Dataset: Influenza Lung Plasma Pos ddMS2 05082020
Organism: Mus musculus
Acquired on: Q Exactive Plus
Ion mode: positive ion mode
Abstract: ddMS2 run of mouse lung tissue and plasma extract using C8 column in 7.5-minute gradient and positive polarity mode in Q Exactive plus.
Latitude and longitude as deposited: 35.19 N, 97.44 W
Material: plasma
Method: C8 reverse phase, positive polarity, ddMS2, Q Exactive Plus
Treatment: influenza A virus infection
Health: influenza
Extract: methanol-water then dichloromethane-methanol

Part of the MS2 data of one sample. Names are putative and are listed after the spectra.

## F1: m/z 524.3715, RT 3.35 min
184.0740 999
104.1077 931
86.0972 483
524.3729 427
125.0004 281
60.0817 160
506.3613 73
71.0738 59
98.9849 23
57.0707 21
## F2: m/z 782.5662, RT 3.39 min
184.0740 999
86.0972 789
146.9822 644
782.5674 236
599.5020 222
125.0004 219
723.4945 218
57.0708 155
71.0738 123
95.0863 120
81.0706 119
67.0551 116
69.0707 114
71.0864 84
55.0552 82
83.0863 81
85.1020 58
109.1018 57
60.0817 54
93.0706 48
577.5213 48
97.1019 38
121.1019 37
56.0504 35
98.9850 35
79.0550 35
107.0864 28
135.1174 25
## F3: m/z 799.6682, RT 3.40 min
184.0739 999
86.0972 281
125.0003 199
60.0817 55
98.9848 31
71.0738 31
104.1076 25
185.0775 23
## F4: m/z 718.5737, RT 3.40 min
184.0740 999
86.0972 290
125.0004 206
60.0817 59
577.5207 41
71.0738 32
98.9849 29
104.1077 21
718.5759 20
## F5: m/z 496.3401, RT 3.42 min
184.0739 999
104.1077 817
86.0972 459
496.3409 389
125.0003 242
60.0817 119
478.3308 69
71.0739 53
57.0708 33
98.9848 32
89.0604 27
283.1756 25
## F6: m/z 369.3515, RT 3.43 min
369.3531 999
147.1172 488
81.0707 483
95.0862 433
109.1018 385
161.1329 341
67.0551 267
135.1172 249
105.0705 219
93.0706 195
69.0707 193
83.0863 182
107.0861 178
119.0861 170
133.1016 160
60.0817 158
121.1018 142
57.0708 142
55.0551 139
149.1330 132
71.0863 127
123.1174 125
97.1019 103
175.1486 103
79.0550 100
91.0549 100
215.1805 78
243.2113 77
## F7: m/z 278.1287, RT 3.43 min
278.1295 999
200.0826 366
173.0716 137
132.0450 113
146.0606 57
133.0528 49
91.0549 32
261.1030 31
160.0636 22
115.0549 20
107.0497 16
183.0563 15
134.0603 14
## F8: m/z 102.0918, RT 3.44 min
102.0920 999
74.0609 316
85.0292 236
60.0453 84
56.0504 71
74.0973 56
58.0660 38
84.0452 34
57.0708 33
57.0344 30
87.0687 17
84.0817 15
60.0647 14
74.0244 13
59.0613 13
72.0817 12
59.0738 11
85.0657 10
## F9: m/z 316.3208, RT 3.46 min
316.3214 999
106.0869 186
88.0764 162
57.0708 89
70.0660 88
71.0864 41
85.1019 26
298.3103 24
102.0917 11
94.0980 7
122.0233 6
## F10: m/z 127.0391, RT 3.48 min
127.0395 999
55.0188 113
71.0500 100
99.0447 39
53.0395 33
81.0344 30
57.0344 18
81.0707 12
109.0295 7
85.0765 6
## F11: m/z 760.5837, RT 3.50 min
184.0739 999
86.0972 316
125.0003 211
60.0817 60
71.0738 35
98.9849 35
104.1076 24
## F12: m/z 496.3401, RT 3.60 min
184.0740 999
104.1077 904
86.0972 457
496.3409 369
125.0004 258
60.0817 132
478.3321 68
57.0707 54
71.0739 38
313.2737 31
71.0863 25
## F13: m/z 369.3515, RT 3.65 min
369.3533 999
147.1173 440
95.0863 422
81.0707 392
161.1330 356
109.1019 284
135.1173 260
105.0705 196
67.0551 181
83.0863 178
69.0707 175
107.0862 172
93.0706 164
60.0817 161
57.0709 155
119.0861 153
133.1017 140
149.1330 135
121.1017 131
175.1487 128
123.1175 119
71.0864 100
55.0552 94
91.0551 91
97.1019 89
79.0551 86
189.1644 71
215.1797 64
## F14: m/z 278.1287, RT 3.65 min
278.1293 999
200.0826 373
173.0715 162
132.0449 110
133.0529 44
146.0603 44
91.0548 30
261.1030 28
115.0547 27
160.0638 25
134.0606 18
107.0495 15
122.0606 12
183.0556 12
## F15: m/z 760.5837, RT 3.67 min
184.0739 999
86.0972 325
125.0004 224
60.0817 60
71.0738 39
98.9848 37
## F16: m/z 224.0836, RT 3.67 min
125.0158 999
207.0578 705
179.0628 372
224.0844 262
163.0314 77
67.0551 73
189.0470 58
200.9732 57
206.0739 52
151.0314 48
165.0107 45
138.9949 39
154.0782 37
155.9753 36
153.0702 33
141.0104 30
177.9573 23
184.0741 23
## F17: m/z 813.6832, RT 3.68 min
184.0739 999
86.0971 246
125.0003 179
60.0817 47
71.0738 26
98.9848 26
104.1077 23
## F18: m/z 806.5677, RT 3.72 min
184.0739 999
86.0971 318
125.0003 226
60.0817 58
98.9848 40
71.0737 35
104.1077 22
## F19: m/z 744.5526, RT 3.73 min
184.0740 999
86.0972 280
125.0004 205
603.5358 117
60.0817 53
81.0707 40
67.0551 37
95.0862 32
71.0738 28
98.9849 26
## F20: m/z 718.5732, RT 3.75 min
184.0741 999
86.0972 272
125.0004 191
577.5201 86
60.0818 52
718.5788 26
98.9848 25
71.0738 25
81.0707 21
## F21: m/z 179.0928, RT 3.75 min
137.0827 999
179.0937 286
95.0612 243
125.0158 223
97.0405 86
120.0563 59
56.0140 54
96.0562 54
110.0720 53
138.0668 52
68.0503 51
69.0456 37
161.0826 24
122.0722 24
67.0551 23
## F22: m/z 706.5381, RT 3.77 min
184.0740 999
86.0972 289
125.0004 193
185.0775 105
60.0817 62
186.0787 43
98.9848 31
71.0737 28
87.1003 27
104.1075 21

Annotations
F1 (524.3715): Fragments are those of a lysophosphatidylcholine. Mass fits LPC 18:0, C26H54NO7P, as [M+H]+.
Annotated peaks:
m/z 524.3729 C26H55NO7P+ (precursor)
m/z 184.0740 C5H15NO4P+
m/z 125.0004 C2H6O4P+
m/z 104.1077 C5H14NO+
m/z 86.0972 C5H12N+
m/z 60.0817 C3H10N+
F2 (782.5662): Ion formula C42H82NNaO8P+; adduct and structure open. Class: Glycerophospholipids.
Annotated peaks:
m/z 782.5674 C42H82NNaO8P+ (precursor)
m/z 146.9822 C2H5NaO4P+
m/z 109.1018 C8H13+
m/z 95.0863 C7H11+
m/z 93.0706 C7H9+
m/z 86.0972 C5H12N+
m/z 85.1020 C6H13+
m/z 83.0863 C6H11+
m/z 81.0706 C6H9+
m/z 71.0864 C5H11+
m/z 69.0707 C5H9+
m/z 67.0551 C5H7+
m/z 60.0817 C3H10N+
m/z 57.0708 C4H9+
m/z 55.0552 C4H7+
F3 (799.6682): [M+H]+ of SM 41:2;O2, C46H91N2O6P (rule-based lipid annotation).
Annotated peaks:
m/z 184.0739 C5H15NO4P+
m/z 125.0003 C2H6O4P+
m/z 86.0972 C5H12N+
m/z 60.0817 C3H10N+
F4 (718.5737): ether phosphatidylcholine; PC O-32:1; C40H80NO7P; [M+H]+.
Annotated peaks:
m/z 718.5759 C40H81NO7P+ (precursor)
m/z 577.5207 C37H69O4+ (loss of C3H12NO3P)
m/z 184.0740 C5H15NO4P+
m/z 125.0004 C2H6O4P+
m/z 86.0972 C5H12N+
m/z 60.0817 C3H10N+
F5 (496.3401): LPC 16:0, C24H50NO7P, [M+H]+; lysophosphatidylcholine by its class-specific fragments.
Annotated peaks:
m/z 496.3409 C24H51NO7P+ (precursor)
m/z 478.3308 C24H49NO6P+ (loss of H2O)
m/z 184.0739 C5H15NO4P+
m/z 125.0003 C2H6O4P+
m/z 104.1077 C5H14NO+
m/z 86.0972 C5H12N+
m/z 60.0817 C3H10N+
F6 (369.3515): Ion formula C27H45+; adduct and structure open. Class: Steroids and steroid derivatives.
Annotated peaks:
m/z 369.3531 C27H45+ (precursor)
m/z 243.2113 C18H27+ (loss of C9H18)
m/z 215.1805 C16H23+ (loss of C11H22)
m/z 175.1486 C13H19+ (loss of C14H26)
m/z 161.1329 C12H17+
m/z 149.1330 C11H17+
m/z 147.1172 C11H15+
m/z 135.1172 C10H15+
m/z 133.1016 C10H13+
m/z 123.1174 C9H15+
m/z 121.1018 C9H13+
m/z 119.0861 C9H11+
m/z 109.1018 C8H13+
m/z 107.0861 C8H11+
m/z 105.0705 C8H9+
m/z 97.1019 C7H13+
m/z 95.0862 C7H11+
m/z 93.0706 C7H9+
m/z 91.0549 C7H7+
m/z 83.0863 C6H11+
m/z 81.0707 C6H9+
m/z 79.0550 C6H7+
m/z 71.0863 C5H11+
m/z 69.0707 C5H9+
m/z 67.0551 C5H7+
m/z 57.0708 C4H9+
m/z 55.0551 C4H7+
Candidates, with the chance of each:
Cholestan-3-One, CC(C)CCCC(C)C1CCC2C3CCC4CC(=O)CCC4(C)C3CCC12C as [M+H-H2O]+: 0.18
5-beta-cholestan-3-beta,6-beta-diol, CC(C)CCCC(C)C1CCC2C3CC(O)C4CC(O)CCC4(C)C3CCC12C as [M+H-2H2O]+: 0.07
5beta-cholestane-3alpha,7alpha-diol, CC(C)CCCC(C)C1CCC2C3C(O)CC4CC(O)CCC4(C)C3CCC12C as [M+H-2H2O]+: 0.06
5alpha-Hydroxycholesterol, CC(C)CCCC(C)C1CCC2C3CCC4(O)CC(O)CCC4(C)C3CCC12C as [M+H-2H2O]+: 0.06
CC(C)CCCC(C)C1CCC2C3CCC4CC(O)CC(O)C4(C)C3CCC12C as [M+H-2H2O]+: 0.05
other: 0.58
F7 (278.1287): Level 3: C17H15N3O | [M+H]+ | Coelenteramine or isomer | Nc1ncc(-c2ccc(O)cc2)nc1Cc1ccccc1. Class: Benzenoids / Phenols.
Annotated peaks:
m/z 278.1295 C17H16N3O+ (precursor)
m/z 261.1030 C17H13N2O+ (loss of NH3)
m/z 200.0826 C11H10N3O+ (loss of C6H6)
m/z 173.0716 C10H9N2O+ (loss of C7H7N)
m/z 146.0606 C9H8NO+ (loss of C8H8N2)
m/z 132.0450 C8H6NO+ (loss of C9H10N2)
F8 (102.0918): Ion formula C5H12NO+; adduct and structure open. Class: Carboxylic acids and derivatives.
Annotated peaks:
m/z 102.0920 C5H12NO+ (precursor)
m/z 84.0817 C5H10N+ (loss of H2O)
m/z 74.0973 C4H12N+ (loss of CO)
m/z 74.0609 C3H8NO+ (loss of C2H4)
m/z 60.0453 C2H6NO+ (loss of C3H6)
m/z 58.0660 C3H8N+ (loss of C2H4O)
m/z 57.0708 C4H9+ (loss of CH3NO)
m/z 57.0344 C3H5O+ (loss of C2H7N)
m/z 56.0504 C3H6N+ (loss of C2H6O)
F9 (316.3208): Ion formula C19H42NO2+; adduct and structure open.
Annotated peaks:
m/z 316.3214 C19H42NO2+ (precursor)
m/z 85.1019 C6H13+
m/z 71.0864 C5H11+
m/z 57.0708 C4H9+
F10 (127.0391): Ion formula C6H7O3+; adduct and structure open. Class: Pyrans.
Annotated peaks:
m/z 127.0395 C6H7O3+ (precursor)
m/z 109.0295 C6H5O2+ (loss of H2O)
m/z 99.0447 C5H7O2+ (loss of CO)
m/z 81.0344 C5H5O+ (loss of CH2O2)
m/z 71.0500 C4H7O+ (loss of C2O2)
m/z 57.0344 C3H5O+ (loss of C3H2O2)
m/z 55.0188 C3H3O+ (loss of C3H4O2)
m/z 53.0395 C4H5+ (loss of C2H2O3)
F11 (760.5837): Lipid: PC 34:1 (C42H82NO8P, [M+H]+).
Annotated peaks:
m/z 184.0739 C5H15NO4P+
m/z 125.0003 C2H6O4P+
m/z 86.0972 C5H12N+
m/z 60.0817 C3H10N+
F12 (496.3401): [M+H]+ of LPC 16:0, C24H50NO7P (rule-based lipid annotation).
Annotated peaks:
m/z 496.3409 C24H51NO7P+ (precursor)
m/z 478.3321 C24H49NO6P+ (loss of H2O)
m/z 184.0740 C5H15NO4P+
m/z 125.0004 C2H6O4P+
m/z 104.1077 C5H14NO+
m/z 86.0972 C5H12N+
m/z 60.0817 C3H10N+
m/z 57.0707 C4H9+
F13 (369.3515): Ion formula C27H45+; adduct and structure open. Class: Steroids and steroid derivatives.
Annotated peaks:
m/z 369.3533 C27H45+ (precursor)
m/z 189.1644 C14H21+ (loss of C13H24)
m/z 175.1487 C13H19+ (loss of C14H26)
m/z 161.1330 C12H17+
m/z 149.1330 C11H17+
m/z 147.1173 C11H15+
m/z 135.1173 C10H15+
m/z 133.1017 C10H13+
m/z 123.1175 C9H15+
m/z 121.1017 C9H13+
m/z 119.0861 C9H11+
m/z 109.1019 C8H13+
m/z 107.0862 C8H11+
m/z 105.0705 C8H9+
m/z 97.1019 C7H13+
m/z 95.0863 C7H11+
m/z 93.0706 C7H9+
m/z 91.0551 C7H7+
m/z 83.0863 C6H11+
m/z 81.0707 C6H9+
m/z 79.0551 C6H7+
m/z 71.0864 C5H11+
m/z 69.0707 C5H9+
m/z 67.0551 C5H7+
m/z 57.0709 C4H9+
m/z 55.0552 C4H7+
Candidates, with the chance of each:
Cholestan-3-One, CC(C)CCCC(C)C1CCC2C3CCC4CC(=O)CCC4(C)C3CCC12C as [M+H-H2O]+: 0.18
5-beta-cholestan-3-beta,6-beta-diol, CC(C)CCCC(C)C1CCC2C3CC(O)C4CC(O)CCC4(C)C3CCC12C as [M+H-2H2O]+: 0.07
5beta-cholestane-3alpha,7alpha-diol, CC(C)CCCC(C)C1CCC2C3C(O)CC4CC(O)CCC4(C)C3CCC12C as [M+H-2H2O]+: 0.06
5alpha-Hydroxycholesterol, CC(C)CCCC(C)C1CCC2C3CCC4(O)CC(O)CCC4(C)C3CCC12C as [M+H-2H2O]+: 0.06
CC(C)CCCC(C)C1CCC2C3CCC4CC(O)CC(O)C4(C)C3CCC12C as [M+H-2H2O]+: 0.05
other: 0.58
F14 (278.1287): Tentative: Coelenteramine (C17H15N3O, [M+H]+), Nc1ncc(-c2ccc(O)cc2)nc1Cc1ccccc1, or a close isomer. Class: Benzenoids > Phenols.
Annotated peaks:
m/z 278.1293 C17H16N3O+ (precursor)
m/z 261.1030 C17H13N2O+ (loss of NH3)
m/z 200.0826 C11H10N3O+ (loss of C6H6)
m/z 173.0715 C10H9N2O+ (loss of C7H7N)
m/z 146.0603 C9H8NO+ (loss of C8H8N2)
m/z 132.0449 C8H6NO+ (loss of C9H10N2)
F15 (760.5837): Lipid: PC 34:1 (C42H82NO8P, [M+H]+).
Annotated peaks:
m/z 184.0739 C5H15NO4P+
m/z 125.0004 C2H6O4P+
m/z 86.0972 C5H12N+
m/z 60.0817 C3H10N+
F16 (224.0836): Ion formula C12H15ClNO+; adduct and structure open.
Annotated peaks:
m/z 224.0844 C12H15ClNO+ (precursor)
m/z 207.0578 C12H12ClO+ (loss of NH3)
m/z 206.0739 C12H13ClN+ (loss of H2O)
m/z 189.0470 C12H10Cl+ (loss of H2O + NH3)
m/z 179.0628 C11H12Cl+ (loss of CH3NO)
m/z 165.0107 C9H6ClO+ (loss of C3H9N)
m/z 163.0314 C10H8Cl+ (loss of C2H7NO)
m/z 151.0314 C9H8Cl+ (loss of C3H7NO)
m/z 125.0158 C7H6Cl+ (loss of C5H9NO)
m/z 67.0551 C5H7+ (loss of C7H8ClNO)
F17 (813.6832): Fragments are those of a sphingomyelin. Mass fits SM 42:2;O2, C47H93N2O6P, as [M+H]+.
Annotated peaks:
m/z 184.0739 C5H15NO4P+
m/z 125.0003 C2H6O4P+
m/z 86.0971 C5H12N+
m/z 60.0817 C3H10N+
F18 (806.5677): Fragments are those of a phosphatidylcholine. Mass fits PC 38:6, C46H80NO8P, as [M+H]+.
Annotated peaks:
m/z 184.0739 C5H15NO4P+
m/z 125.0003 C2H6O4P+
m/z 86.0971 C5H12N+
m/z 60.0817 C3H10N+
F19 (744.5526): Ion formula C41H79NO8P+; adduct and structure open. Class: Glycerophospholipids.
Annotated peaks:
m/z 184.0740 C5H15NO4P+
m/z 125.0004 C2H6O4P+
m/z 86.0972 C5H12N+
m/z 60.0817 C3H10N+
F20 (718.5732): ether phosphatidylcholine; PC O-32:1; C40H80NO7P; [M+H]+.
Annotated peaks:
m/z 718.5788 C40H81NO7P+ (precursor)
m/z 184.0741 C5H15NO4P+
m/z 125.0004 C2H6O4P+
m/z 86.0972 C5H12N+
m/z 60.0818 C3H10N+
F21 (179.0928): Ion formula C8H11N4O+; adduct and structure open. Class: Azoles.
Annotated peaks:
m/z 179.0937 C8H11N4O+ (precursor)
m/z 138.0668 C6H8N3O+ (loss of C2H3N)
m/z 137.0827 C6H9N4+ (loss of C2H2O)
m/z 120.0563 C6H6N3+ (loss of C2H5NO)
m/z 110.0720 C5H8N3+ (loss of C3H3NO)
m/z 97.0405 C4H5N2O+ (loss of C4H6N2)
m/z 96.0562 C4H6N3+ (loss of C4H5NO)
m/z 95.0612 C5H7N2+ (loss of C3H4N2O)
m/z 68.0503 C4H6N+ (loss of C4H5N3O)
m/z 56.0140 C2H2NO+ (loss of C6H9N3)
F22 (706.5381): Lipid: PC 30:0 (C38H76NO8P, [M+H]+).
Annotated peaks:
m/z 184.0740 C5H15NO4P+
m/z 125.0004 C2H6O4P+
m/z 86.0972 C5H12N+
m/z 60.0817 C3H10N+
